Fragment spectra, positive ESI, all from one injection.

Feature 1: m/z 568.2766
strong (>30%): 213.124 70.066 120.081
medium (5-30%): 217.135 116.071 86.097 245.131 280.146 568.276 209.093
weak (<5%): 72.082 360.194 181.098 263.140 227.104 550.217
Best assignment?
Fragment formulas: 217.135 C13H17N2O+, 213.124 C10H17N2O3+, 120.081 C8H10N+, 70.066 C4H8N+. Ion C29H38N5O7+, likely [M+H]+ of C29H37N5O7; structure open. Estimated probability 0.95. tR 8.9 min.
Chance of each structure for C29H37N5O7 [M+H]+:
- O=C1CCC(C(=O)N2CCCC2C(=O)NC(Cc2ccccc2)C(=O)N2CCCC2C(=O)N2CCCC2C(=O)O)N1 (in silico): 0.21
- other: 0.79

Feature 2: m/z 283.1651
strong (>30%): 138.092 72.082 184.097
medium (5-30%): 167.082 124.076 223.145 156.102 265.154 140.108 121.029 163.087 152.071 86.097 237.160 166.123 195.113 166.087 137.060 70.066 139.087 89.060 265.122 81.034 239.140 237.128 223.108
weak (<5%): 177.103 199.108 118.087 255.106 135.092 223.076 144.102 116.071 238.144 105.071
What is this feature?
Assigned ions: 223.145 C12H19N2O2+, 184.097 C9H14NO3+, 167.082 C8H11N2O2+, 138.092 C8H12NO+, 124.076 C7H10NO+, 72.082 C4H10N+. Composition C14H23N2O4+; not identified further. Class: Carboxylic acids and derivatives. Estimated probability 0.98. tR 8.9 min.

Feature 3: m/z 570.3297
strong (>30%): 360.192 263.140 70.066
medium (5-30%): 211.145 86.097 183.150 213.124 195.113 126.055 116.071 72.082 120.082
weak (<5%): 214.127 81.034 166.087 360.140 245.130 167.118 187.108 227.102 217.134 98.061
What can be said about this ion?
Ion C30H44N5O6+, likely [M+H]+ of C30H43N5O6; structure open. Class: Polypeptides. Estimated probability 0.96. tR 8.9 min.
Chance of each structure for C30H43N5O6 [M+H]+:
- CC(C)CC(N)C(=O)N1CCCC1C(=O)N1CCCC1C(=O)N1CCCC1C(=O)NC(Cc1ccccc1)C(=O)O: 0.24
- CCC(C)C(NC(=O)C1CCCN1)C(=O)N1CCCC1C(=O)N1CCCC1C(=O)NC(Cc1ccccc1)C(=O)O (in silico): 0.05
- CCC(C)C(N)C(=O)N1CCCC1C(=O)N1CCCC1C(=O)N1CCCC1C(=O)NC(Cc1ccccc1)C(=O)O (in silico): 0.03
- other: 0.68

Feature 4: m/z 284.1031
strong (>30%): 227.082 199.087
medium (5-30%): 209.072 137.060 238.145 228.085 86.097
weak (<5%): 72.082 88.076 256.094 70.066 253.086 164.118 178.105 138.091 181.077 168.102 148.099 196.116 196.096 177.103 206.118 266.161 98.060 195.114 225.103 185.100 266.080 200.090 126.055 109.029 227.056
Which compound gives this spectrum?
Ion C15H14N3O3+, likely [M+H]+ of C15H13N3O3; structure open. Estimated probability 0.99. tR 9.0 min.

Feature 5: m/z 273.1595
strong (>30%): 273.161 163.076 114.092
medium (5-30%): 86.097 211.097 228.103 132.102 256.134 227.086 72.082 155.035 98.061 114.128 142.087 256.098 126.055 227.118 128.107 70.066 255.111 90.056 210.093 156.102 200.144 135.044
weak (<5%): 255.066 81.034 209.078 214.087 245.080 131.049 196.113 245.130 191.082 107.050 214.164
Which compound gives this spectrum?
Main product ions: 163.076 C10H11O2+, 114.092 C6H12NO+, 86.097 C5H12N+. Ion C16H21N2O2+, likely [M+H]+ of C16H20N2O2; structure open. Estimated probability 0.92. tR 8.9 min.

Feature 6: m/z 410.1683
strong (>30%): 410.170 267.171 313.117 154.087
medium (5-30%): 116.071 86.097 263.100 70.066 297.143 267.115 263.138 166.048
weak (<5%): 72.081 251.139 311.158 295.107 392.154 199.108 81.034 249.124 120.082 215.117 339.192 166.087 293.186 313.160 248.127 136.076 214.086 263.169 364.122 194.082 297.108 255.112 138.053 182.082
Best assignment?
The ion is best explained as C20H23F3N3O3+. tR 9.0 min.

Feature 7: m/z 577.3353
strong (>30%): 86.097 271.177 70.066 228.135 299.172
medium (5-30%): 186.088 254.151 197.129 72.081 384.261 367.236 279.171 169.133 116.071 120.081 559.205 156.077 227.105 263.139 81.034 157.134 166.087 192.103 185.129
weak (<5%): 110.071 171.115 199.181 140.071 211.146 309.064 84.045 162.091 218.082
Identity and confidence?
Fragments: 271.177 C12H23N4O3+, 86.097 C5H12N+, 70.066 C4H8N+. Ion C28H45N6O7+, likely [M+H]+ of C28H44N6O7; structure open. Estimated probability 0.99. tR 8.9 min.

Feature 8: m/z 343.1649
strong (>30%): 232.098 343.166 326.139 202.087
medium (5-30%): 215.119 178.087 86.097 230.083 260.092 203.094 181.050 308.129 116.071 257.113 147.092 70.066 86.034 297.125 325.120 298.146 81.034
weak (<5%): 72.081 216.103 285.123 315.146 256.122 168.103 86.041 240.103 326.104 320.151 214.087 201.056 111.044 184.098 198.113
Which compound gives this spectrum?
Composition C19H23N2O4+; not identified further. Estimated probability 0.95. tR 8.9 min.

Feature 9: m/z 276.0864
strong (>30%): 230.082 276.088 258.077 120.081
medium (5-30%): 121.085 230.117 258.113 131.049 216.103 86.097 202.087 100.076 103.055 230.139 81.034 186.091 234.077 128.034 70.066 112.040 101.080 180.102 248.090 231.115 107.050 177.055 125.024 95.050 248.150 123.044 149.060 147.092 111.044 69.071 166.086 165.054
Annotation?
Ion C14H14NO5+, likely [M+H]+ of C14H13NO5; structure open. Estimated probability 0.85. tR 9.0 min.

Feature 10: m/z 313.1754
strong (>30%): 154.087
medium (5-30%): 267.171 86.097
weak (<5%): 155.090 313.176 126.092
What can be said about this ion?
Best ion formula, uncertain: C15H25N2O5+. Class: Carboxylic acids and derivatives. Estimated probability 0.66. tR 9.0 min.

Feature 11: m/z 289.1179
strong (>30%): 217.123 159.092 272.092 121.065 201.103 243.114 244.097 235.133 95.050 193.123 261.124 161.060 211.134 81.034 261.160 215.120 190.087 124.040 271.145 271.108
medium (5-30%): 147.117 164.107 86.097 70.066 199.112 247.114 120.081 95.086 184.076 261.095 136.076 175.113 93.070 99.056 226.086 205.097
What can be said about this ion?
Fragments: 272.092 C15H14NO4+, 217.123 C14H17O2+, 159.092 C10H11N2+, 121.065 C8H9O+. Ion C15H17N2O4+, likely [M+H]+ of C15H16N2O4; structure open. Estimated probability 0.83. tR 9.0 min.

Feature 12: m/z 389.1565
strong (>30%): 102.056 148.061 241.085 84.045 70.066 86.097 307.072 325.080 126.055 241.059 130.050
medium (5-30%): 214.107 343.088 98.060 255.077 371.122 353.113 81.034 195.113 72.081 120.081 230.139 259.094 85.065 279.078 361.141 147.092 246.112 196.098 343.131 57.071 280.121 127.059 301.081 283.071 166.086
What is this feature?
Ion C16H25N2O9+, likely [M+H]+ of C16H24N2O9; structure open. Class: Carboxylic acids and derivatives. Estimated probability 0.98. tR 8.9 min.

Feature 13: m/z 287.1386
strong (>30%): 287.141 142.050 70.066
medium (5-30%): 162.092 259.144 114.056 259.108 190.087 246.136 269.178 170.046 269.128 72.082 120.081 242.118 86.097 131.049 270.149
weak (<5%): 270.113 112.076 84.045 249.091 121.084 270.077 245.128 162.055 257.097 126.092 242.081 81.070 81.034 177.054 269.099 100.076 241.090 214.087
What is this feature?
Composition C16H19N2O3+; not identified further. Estimated probability 0.99. tR 8.9 min.

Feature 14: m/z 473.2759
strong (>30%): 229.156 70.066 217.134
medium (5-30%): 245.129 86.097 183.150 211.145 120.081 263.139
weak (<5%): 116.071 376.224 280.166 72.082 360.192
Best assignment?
Ion C25H37N4O5+, likely [M+H]+ of C25H36N4O5; structure open. Class: Polypeptides. Estimated probability 0.94. tR 8.9 min.
Chance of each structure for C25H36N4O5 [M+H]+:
- CCC(C)C(NC(=O)C1CCCN1C(=O)C(Cc1ccccc1)NC(=O)C1CCCN1)C(=O)O (in silico): 0.16
- CC(C)CC(NC(=O)C1CCCN1C(=O)C(Cc1ccccc1)NC(=O)C1CCCN1)C(=O)O (in silico): 0.05
- other: 0.79

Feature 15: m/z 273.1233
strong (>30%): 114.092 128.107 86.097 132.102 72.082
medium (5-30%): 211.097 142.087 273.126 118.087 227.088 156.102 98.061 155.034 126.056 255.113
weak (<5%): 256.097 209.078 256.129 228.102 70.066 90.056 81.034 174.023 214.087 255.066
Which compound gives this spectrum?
Composition C15H17N2O3+; not identified further. Estimated probability 0.96. tR 8.9 min.

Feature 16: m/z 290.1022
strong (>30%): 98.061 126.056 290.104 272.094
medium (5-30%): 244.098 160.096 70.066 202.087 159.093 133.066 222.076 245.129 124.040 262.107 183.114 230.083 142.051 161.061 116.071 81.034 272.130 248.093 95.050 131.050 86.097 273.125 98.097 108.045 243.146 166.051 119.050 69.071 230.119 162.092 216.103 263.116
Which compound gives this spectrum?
Assigned ions: 272.094 C15H14NO4+, 126.056 C6H8NO2+, 98.061 C5H8NO+. Best ion formula, uncertain: C15H16NO5+. Estimated probability 0.72. tR 8.9 min.

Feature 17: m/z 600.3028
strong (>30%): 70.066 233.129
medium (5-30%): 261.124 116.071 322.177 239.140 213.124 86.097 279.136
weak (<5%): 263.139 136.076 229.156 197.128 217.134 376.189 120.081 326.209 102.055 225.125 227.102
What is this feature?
Peaks explained: 261.124 C14H17N2O3+, 233.129 C13H17N2O2+, 70.066 C4H8N+. Composition C30H42N5O8+; not identified further. Class: Polypeptides. Estimated probability 0.98. tR 8.9 min.

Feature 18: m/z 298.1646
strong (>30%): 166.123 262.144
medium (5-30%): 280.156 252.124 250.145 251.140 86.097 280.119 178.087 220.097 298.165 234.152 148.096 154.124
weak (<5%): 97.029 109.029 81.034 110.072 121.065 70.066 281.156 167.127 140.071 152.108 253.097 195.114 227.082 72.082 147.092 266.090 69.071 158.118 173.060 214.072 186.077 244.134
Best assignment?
Ion C15H24NO5+, likely [M+H]+ of C15H23NO5; structure open. Estimated probability 0.85. tR 8.9 min.

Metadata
Source given for the study: cereal vinegar sediment (food)
Mass spectrometer: Q Exactive HF-X
Run details: extract: 80% methanol; method: positive mode, HSS T3, Q Exactive HF-X; material: cereal vinegar sediment
Title: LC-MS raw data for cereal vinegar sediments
